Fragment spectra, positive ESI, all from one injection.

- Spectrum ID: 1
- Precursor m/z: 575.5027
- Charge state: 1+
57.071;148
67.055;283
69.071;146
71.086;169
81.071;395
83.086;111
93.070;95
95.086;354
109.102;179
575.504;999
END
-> Ion formula C37H67O4+; adduct and structure open. Class: Glycerolipids. RT = 767 s.
Peaks:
- 57.071 C4H9+
- 67.055 C5H7+
- 69.071 C5H9+
- 71.086 C5H11+
- 81.071 C6H9+
- 83.086 C6H11+
- 93.070 C7H9+
- 95.086 C7H11+
- 109.102 C8H13+
- 575.504 precursor

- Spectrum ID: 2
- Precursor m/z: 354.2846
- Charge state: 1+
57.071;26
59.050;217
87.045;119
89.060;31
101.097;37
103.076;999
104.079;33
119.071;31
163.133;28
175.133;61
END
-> Likely formula C17H36O6 ([M+NH4]+, ion C17H40NO6+). Class: Organooxygen compounds. RT = 768 s.
Peaks:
- 59.050 C3H7O+
- 87.045 C4H7O2+
- 103.076 C5H11O2+
- 175.133 C9H19O3+ (loss of C8H21NO3)
Ranked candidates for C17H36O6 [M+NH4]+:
- 0.42 CCCCOCCOCCOCOCCOCCOCCCC
- 0.58 other

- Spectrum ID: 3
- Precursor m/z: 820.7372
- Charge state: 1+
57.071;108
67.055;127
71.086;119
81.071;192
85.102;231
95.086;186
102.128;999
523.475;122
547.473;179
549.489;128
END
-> Ion formula C51H98NO6+; adduct and structure open. Class: Glycerolipids. RT = 770 s.
Peaks:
- 57.071 C4H9+
- 67.055 C5H7+
- 71.086 C5H11+
- 81.071 C6H9+
- 85.102 C6H13+
- 95.086 C7H11+
- 523.475 C33H63O4+
- 547.473 C35H63O4+
- 549.489 C35H65O4+

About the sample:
Species: Homo sapiens
Material: plasma
Extract: chloroform/methanol (2:1)
Project: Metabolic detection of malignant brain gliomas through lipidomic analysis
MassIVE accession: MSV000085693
